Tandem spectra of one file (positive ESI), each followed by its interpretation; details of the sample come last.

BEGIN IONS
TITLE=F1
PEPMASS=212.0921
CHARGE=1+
41.0379 90 C3H5+ (loss of C7H9NO4)
43.0171 53 C2H3O+ (loss of C8H11NO3)
48.9835 127
53.0383 447 C4H5+ (loss of C6H9NO4)
55.0174 425 C3H3O+ (loss of C7H11NO3)
56.9413 105
58.0655 219 C3H8N+ (loss of C7H6O4)
70.9571 99
77.0384 39
81.0326 999 C5H5O+ (loss of C5H9NO3)
104.9586 79
107.0124 165
109.0278 951 C6H5O2+ (loss of C4H9NO2)
109.0666 19
111.0426 48 C6H7O2+ (loss of C4H7NO2)
120.9525 150
122.9683 74
128.0479 113
137.0227 216 C7H5O3+ (loss of C3H9NO)
138.9669 32
END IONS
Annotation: Likely formula C10H13NO4 ([M+H]+, ion C10H14NO4+). Class: Benzene and substituted derivatives. Eluted at 1.7 min.
Candidates for C10H13NO4 [M+H]+, with the chance of each: 2,3-dihydroxy-N-(3-hydroxypropyl)benzamide, O=C(NCCCO)c1cccc(O)c1O, p=0.32; 2,5-dihydroxy-N-(2-hydroxypropyl)benzamide, CC(O)CNC(=O)c1cc(O)ccc1O, p=0.04; 2,5-dihydroxy-N-(3-hydroxypropyl)benzamide, O=C(NCCCO)c1cc(O)ccc1O (in silico), p=0.04; none of these, p=0.60

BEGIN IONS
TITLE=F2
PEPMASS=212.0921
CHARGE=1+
58.0645 98 C3H8N+ (loss of C7H6O4)
76.0750 979 C3H10NO+ (loss of C7H4O3)
109.0281 40
126.9587 18
137.0231 999 C7H5O3+ (loss of C3H9NO)
137.9994 16
139.9778 14
152.9782 15
195.0640 72 C10H11O4+ (loss of NH3)
212.0912 187 C10H14NO4+ precursor
END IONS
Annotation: Likely formula C10H13NO4 ([M+H]+, ion C10H14NO4+). Eluted at 1.6 min.
Candidates for C10H13NO4 [M+H]+, with the chance of each: 2,3-dihydroxy-N-(3-hydroxypropyl)benzamide, O=C(NCCCO)c1cccc(O)c1O, p=0.25; 2,5-dihydroxy-N-(3-hydroxypropyl)benzamide, O=C(NCCCO)c1cc(O)ccc1O (in silico), p=0.03; none of these, p=0.72

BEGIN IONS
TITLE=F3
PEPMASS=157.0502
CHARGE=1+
83.0123 124 C4H3O2+ (loss of C3H6O2)
111.0435 999 C6H7O2+ (loss of CH2O2)
111.0994 12
125.0232 10
139.0384 172 C7H7O3+ (loss of H2O)
END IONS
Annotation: Likely formula C7H8O4 ([M+H]+, ion C7H9O4+). Eluted at 1.9 min.
Candidates for C7H8O4 [M+H]+, with the chance of each: Deoxypatulinic acid, O=C(O)CC1=COCCC1=O, p=0.24; 4,7-dioxohept-5-enoic acid, O=CC=CC(=O)CCC(=O)O, p=0.07; none of these, p=0.69

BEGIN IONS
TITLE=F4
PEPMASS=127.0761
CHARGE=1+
41.0375 114 C3H5+ (loss of C4H6O2)
43.0168 355 C2H3O+ (loss of C5H8O)
43.0279 89
45.0334 36
53.0383 999 C4H5+ (loss of C3H6O2)
54.8995 16
55.0536 406 C4H7+ (loss of C3H4O2)
55.9105 59
55.9341 244
56.9413 173
56.9646 57
57.0324 27
57.0707 19
67.0549 31
77.0400 37
80.0580 50
81.0326 446 C5H5O+ (loss of C2H6O)
81.0697 134 C6H9+ (loss of CH2O2)
85.0642 315 C5H9O+ (loss of C2H2O)
85.0922 10
85.9646 18
91.0540 97 C7H7+ (loss of 2 H2O)
96.9597 42
98.9637 31
107.0493 61
109.0271 110
109.0640 66 C7H9O+ (loss of H2O)
END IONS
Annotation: Likely formula C7H10O2 ([M+H]+, ion C7H11O2+). Eluted at 1.8 min.
Candidates for C7H10O2 [M+H]+, with the chance of each: 2-(Ethoxymethyl)furan, CCOCc1ccco1, p=0.46; 2-oxohept-6-enal, C=CCCCC(=O)C=O, p=0.03; none of these, p=0.51

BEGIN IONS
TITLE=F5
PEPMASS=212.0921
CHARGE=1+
58.0644 86 C3H8N+ (loss of C7H6O4)
76.0752 999 C3H10NO+ (loss of C7H4O3)
94.9655 20
102.9543 77
122.9680 17
137.0229 725 C7H5O3+ (loss of C3H9NO)
152.9806 83
163.0402 34
170.9910 37
179.9898 49
180.1116 11
194.0060 48
195.0667 60
212.0916 176 C10H14NO4+ precursor
END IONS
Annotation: Likely formula C10H13NO4 ([M+H]+, ion C10H14NO4+). Class: Benzene and substituted derivatives. Eluted at 1.7 min.
Candidates for C10H13NO4 [M+H]+, with the chance of each: 2,3-dihydroxy-N-(3-hydroxypropyl)benzamide, O=C(NCCCO)c1cccc(O)c1O, p=0.25; 2,5-dihydroxy-N-(3-hydroxypropyl)benzamide, O=C(NCCCO)c1cc(O)ccc1O (in silico), p=0.03; none of these, p=0.72

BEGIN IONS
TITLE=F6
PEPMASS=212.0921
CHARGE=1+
43.0172 16
58.0650 101 C3H8N+ (loss of C7H6O4)
59.0488 10
76.0749 293 C3H10NO+ (loss of C7H4O3)
81.0327 42 C5H5O+ (loss of C5H9NO3)
86.0579 11
107.0119 15
109.0274 99 C6H5O2+ (loss of C4H9NO2)
122.9676 12
126.9832 14
137.0230 999 C7H5O3+ (loss of C3H9NO)
165.0784 11
194.0795 15
END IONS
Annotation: Likely formula C10H13NO4 ([M+H]+, ion C10H14NO4+). Eluted at 1.7 min.
Candidates for C10H13NO4 [M+H]+, with the chance of each: 2,3-dihydroxy-N-(3-hydroxypropyl)benzamide, O=C(NCCCO)c1cccc(O)c1O, p=0.25; 2,5-dihydroxy-N-(3-hydroxypropyl)benzamide, O=C(NCCCO)c1cc(O)ccc1O (in silico), p=0.03; none of these, p=0.72

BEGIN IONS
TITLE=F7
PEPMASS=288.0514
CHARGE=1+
42.0332 11
44.0494 49
57.0704 17
70.0284 12
70.9802 33
72.0507 36
72.0796 22
77.0374 38
80.0491 89
87.9596 15
92.0481 120 C6H6N+ (loss of C8H4O6)
103.0528 59 C8H7+ (loss of C6H3NO6)
108.0442 49 C6H6NO+ (loss of C8H4O5)
108.9738 28
118.0638 39
120.0427 27
130.0657 89
131.0726 10
136.0383 918 C7H6NO2+ (loss of C7H4O4)
136.1016 13
136.8486 14
137.0349 30
158.0590 169 C10H8NO+ (loss of C4H2O5)
162.9793 11
170.0599 77 C11H8NO+ (loss of C3H2O5)
172.0368 16
186.0550 999 C11H8NO2+ (loss of C3H2O4)
198.0564 13
214.0487 215 C12H8NO3+ (loss of C2H2O3)
226.0488 38
227.0532 38
242.0449 556 C13H8NO4+ (loss of CH2O2)
243.0471 37
270.0402 83 C14H8NO5+ (loss of H2O)
END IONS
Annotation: Likely formula C14H9NO6 ([M+H]+, ion C14H10NO6+). Eluted at 1.8 min.
Candidates for C14H9NO6 [M+H]+, with the chance of each: Cc1cc2oc3cc(O)c(O)c(C(=O)O)c3c(=O)c2cn1, p=0.46; none of these, p=0.54

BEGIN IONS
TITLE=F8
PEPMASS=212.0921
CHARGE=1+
41.0384 87 C3H5+ (loss of C7H9NO4)
44.0474 15
51.0222 66 C4H3+ (loss of C6H11NO4)
53.0386 406 C4H5+ (loss of C6H9NO4)
53.9385 17
55.0175 434 C3H3O+ (loss of C7H11NO3)
56.9418 48
58.0649 148 C3H8N+ (loss of C7H6O4)
76.0758 17
81.0330 999 C5H5O+ (loss of C5H9NO3)
107.0125 115
109.0278 869 C6H5O2+ (loss of C4H9NO2)
110.0470 11
120.9531 21
121.0772 27
137.0228 339 C7H5O3+ (loss of C3H9NO)
187.9896 19
END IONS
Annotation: Likely formula C10H13NO4 ([M+H]+, ion C10H14NO4+). Class: Benzene and substituted derivatives. Eluted at 1.6 min.
Candidates for C10H13NO4 [M+H]+, with the chance of each: 2,3-dihydroxy-N-(3-hydroxypropyl)benzamide, O=C(NCCCO)c1cccc(O)c1O, p=0.32; 2,5-dihydroxy-N-(2-hydroxypropyl)benzamide, CC(O)CNC(=O)c1cc(O)ccc1O, p=0.04; 2,5-dihydroxy-N-(3-hydroxypropyl)benzamide, O=C(NCCCO)c1cc(O)ccc1O (in silico), p=0.04; none of these, p=0.60

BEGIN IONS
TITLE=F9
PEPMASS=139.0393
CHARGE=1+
41.0384 18
55.0174 272 C3H3O+ (loss of C4H4O2)
56.0204 14
56.9647 80
61.0012 68
65.0391 37
70.9774 10
82.9793 21
83.0123 999 C4H3O2+ (loss of C3H4O)
83.0609 11
111.0437 166 C6H7O2+ (loss of CO)
116.9315 25
120.9530 22
END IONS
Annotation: Ion formula C7H7O3+; adduct and structure open. Eluted at 1.9 min.

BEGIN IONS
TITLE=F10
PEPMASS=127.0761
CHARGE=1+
41.0373 312
41.0671 23
45.0329 60 C2H5O+ (loss of C5H6O)
53.0031 46
53.0380 562 C4H5+ (loss of C3H6O2)
55.0170 167 C3H3O+ (loss of C4H8O)
55.0534 839 C4H7+ (loss of C3H4O2)
55.0814 14
55.9339 263
56.0497 119
59.0122 204 C2H3O2+ (loss of C5H8)
59.0412 10
65.0363 32
67.0533 750 C5H7+ (loss of C2H4O2)
67.0788 14
81.0012 98
81.0323 72 C5H5O+ (loss of C2H6O)
85.0389 155
85.0645 999 C5H9O+ (loss of C2H2O)
85.1138 17
85.9619 40
93.0695 83
98.9332 150
109.0285 43
END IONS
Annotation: Likely formula C7H10O2 ([M+H]+, ion C7H11O2+). Eluted at 1.7 min.

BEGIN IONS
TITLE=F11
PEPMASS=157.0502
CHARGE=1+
55.0174 161 C3H3O+ (loss of C4H6O3)
55.0535 12
83.0124 999 C4H3O2+ (loss of C3H6O2)
83.0484 15
97.0280 17
111.0434 727 C6H7O2+ (loss of CH2O2)
END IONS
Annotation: Likely formula C7H8O4 ([M+H]+, ion C7H9O4+). Eluted at 1.9 min.
Candidates for C7H8O4 [M+H]+, with the chance of each: Deoxypatulinic acid, O=C(O)CC1=COCCC1=O, p=0.08; 4,7-dioxohept-5-enoic acid, O=CC=CC(=O)CCC(=O)O, p=0.05; none of these, p=0.87

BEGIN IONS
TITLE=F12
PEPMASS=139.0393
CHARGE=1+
45.9953 140
54.0097 289
55.0174 999 C3H3O+ (loss of C4H4O2)
56.9412 67
56.9644 617
60.9741 19
60.9868 75
65.0378 141 C5H5+ (loss of C2H2O3)
66.0469 33
73.0336 50
83.0118 286 C4H3O2+ (loss of C3H4O)
93.0322 39
104.9999 120
109.0775 22
END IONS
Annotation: Ion formula C7H7O3+; adduct and structure open. Eluted at 1.9 min.
Candidates for C7H6O3 [M+H]+, with the chance of each: C#CCOC(=O)C=CC=O (in silico), p=0.12; none of these, p=0.88

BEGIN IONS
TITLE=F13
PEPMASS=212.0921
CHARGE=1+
51.0218 21
53.0383 462 C4H5+ (loss of C6H9NO4)
55.0173 394 C3H3O+ (loss of C7H11NO3)
56.0139 13
56.9645 23
58.0647 250 C3H8N+ (loss of C7H6O4)
59.0504 11
69.0188 25
70.9570 33
76.0758 26
81.0329 999 C5H5O+ (loss of C5H9NO3)
99.0501 20
104.9575 10
107.0121 237
108.0212 32
109.0276 787 C6H5O2+ (loss of C4H9NO2)
120.9522 60
134.8988 12
137.0231 409 C7H5O3+ (loss of C3H9NO)
184.0155 55
END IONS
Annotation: Likely formula C10H13NO4 ([M+H]+, ion C10H14NO4+). Eluted at 1.7 min.
Candidates for C10H13NO4 [M+H]+, with the chance of each: 2,3-dihydroxy-N-(3-hydroxypropyl)benzamide, O=C(NCCCO)c1cccc(O)c1O, p=0.32; 2,5-dihydroxy-N-(2-hydroxypropyl)benzamide, CC(O)CNC(=O)c1cc(O)ccc1O, p=0.04; 2,5-dihydroxy-N-(3-hydroxypropyl)benzamide, O=C(NCCCO)c1cc(O)ccc1O (in silico), p=0.04; none of these, p=0.60

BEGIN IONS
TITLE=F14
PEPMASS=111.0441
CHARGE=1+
43.0168 70 C2H3O+ (loss of C4H4O)
53.0385 60 C4H5+ (loss of C2H2O2)
55.0176 91 C3H3O+ (loss of C3H4O)
55.0534 721 C4H7+ (loss of C2O2)
55.9336 25
56.9649 452
65.0386 371 C5H5+ (loss of CH2O2)
66.9852 10
67.0534 120 C5H7+ (loss of CO2)
69.0324 155 C4H5O+ (loss of C2H2O)
69.9929 58
81.0330 28
81.9901 55
82.0127 25
82.0412 38
83.0142 69
83.0487 999 C5H7O+ (loss of CO)
83.0987 20
83.1050 11
92.9989 23
93.0324 159 C6H5O+ (loss of H2O)
94.0285 23
97.0278 72 C5H5O2+ (loss of CH2)
108.9947 66
111.0435 784 C6H7O2+ precursor
END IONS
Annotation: Likely formula C6H6O2 ([M+H]+, ion C6H7O2+). Eluted at 1.6 min.
Candidates for C6H6O2 [M+H]+, with the chance of each: 2-Furanacetaldehyde, O=CCc1ccco1, p=0.39; Hydroquinone, Oc1ccc(O)cc1, p=0.05; Resorcinol, Oc1cccc(O)c1, p=0.04; 2-(furan-3-yl)acetaldehyde, O=CCc1ccoc1, p=0.03; none of these, p=0.49

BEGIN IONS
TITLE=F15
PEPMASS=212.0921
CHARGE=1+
58.0650 65 C3H8N+ (loss of C7H6O4)
76.0749 939 C3H10NO+ (loss of C7H4O3)
77.0537 11
97.9682 14
137.0230 999 C7H5O3+ (loss of C3H9NO)
137.9965 12
138.9631 14
170.9893 19
194.0020 13
195.0645 11
212.0913 122 C10H14NO4+ precursor
END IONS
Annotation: Likely formula C10H13NO4 ([M+H]+, ion C10H14NO4+). Class: Benzene and substituted derivatives. Eluted at 1.7 min.
Candidates for C10H13NO4 [M+H]+, with the chance of each: 2,3-dihydroxy-N-(3-hydroxypropyl)benzamide, O=C(NCCCO)c1cccc(O)c1O, p=0.25; 2,5-dihydroxy-N-(3-hydroxypropyl)benzamide, O=C(NCCCO)c1cc(O)ccc1O (in silico), p=0.03; none of these, p=0.72

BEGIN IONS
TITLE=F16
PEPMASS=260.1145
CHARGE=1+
57.0317 45
67.0530 26
68.0500 54 C4H6N+ (loss of C7H12O6)
112.0393 256 C5H6NO2+ (loss of C6H12O4)
113.0591 432 C6H9O2+ (loss of C5H9NO4)
128.0709 51 C6H10NO2+ (loss of C5H8O4)
130.0496 999 C5H8NO3+ (loss of C6H10O3)
148.0600 289 C5H10NO4+ (loss of C6H8O2)
167.9869 18
171.1125 26
172.9715 22
184.0523 24
212.0623 16
213.9566 15
218.9411 87
219.0162 20
240.0441 52
242.1039 76
260.1140 182 C11H18NO6+ precursor
END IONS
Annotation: Likely formula C11H17NO6 ([M+H]+, ion C11H18NO6+). Eluted at 1.8 min.

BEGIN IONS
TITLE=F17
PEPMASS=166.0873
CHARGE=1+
43.0166 20
51.0221 66 C4H3+ (loss of C5H9NO2)
52.0140 14
52.9468 22
54.9843 30
65.0381 28 C5H5+ (loss of C4H7NO2)
67.0533 16
74.0140 14
77.0385 999 C6H5+ phenyl
79.0538 203 C6H7+ (loss of C3H5NO2)
91.0535 132 C7H7+ benzyl/tropylium
93.0689 16 C7H9+ (loss of C2H3NO2)
103.0532 545 C8H7+ (loss of CH5NO2)
104.0579 11
118.0654 26 C8H8N+ (loss of CH4O2)
120.0805 83 C8H10N+ phenylalanine immonium
END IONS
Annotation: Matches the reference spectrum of Phenylalanine. Formula C9H11NO2, ion [M+H]+, structure c1ccccc1CC(N)C(=O)O. Stereochemistry is not determined. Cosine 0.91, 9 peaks. Eluted at 1.6 min.

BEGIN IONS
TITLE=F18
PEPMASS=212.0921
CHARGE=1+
53.0383 19
56.9414 11
58.0648 123 C3H8N+ (loss of C7H6O4)
76.0748 299 C3H10NO+ (loss of C7H4O3)
81.0333 48 C5H5O+ (loss of C5H9NO3)
96.9733 15
97.9681 50
107.0129 11
109.0277 75 C6H5O2+ (loss of C4H9NO2)
137.0233 999 C7H5O3+ (loss of C3H9NO)
137.0850 12
138.9633 20
158.9937 10
END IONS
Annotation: Likely formula C10H13NO4 ([M+H]+, ion C10H14NO4+). Class: Benzene and substituted derivatives. Eluted at 1.6 min.
Candidates for C10H13NO4 [M+H]+, with the chance of each: 2,3-dihydroxy-N-(3-hydroxypropyl)benzamide, O=C(NCCCO)c1cccc(O)c1O, p=0.25; 2,5-dihydroxy-N-(3-hydroxypropyl)benzamide, O=C(NCCCO)c1cc(O)ccc1O (in silico), p=0.03; none of these, p=0.72

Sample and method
The study covers: Aspergillus parvulus, Aspergillus christenseniae, Talaromyces islandicus, Penicillium cf. griseofulvum
Acquired on: 6545 Q-TOF LC/MS
Study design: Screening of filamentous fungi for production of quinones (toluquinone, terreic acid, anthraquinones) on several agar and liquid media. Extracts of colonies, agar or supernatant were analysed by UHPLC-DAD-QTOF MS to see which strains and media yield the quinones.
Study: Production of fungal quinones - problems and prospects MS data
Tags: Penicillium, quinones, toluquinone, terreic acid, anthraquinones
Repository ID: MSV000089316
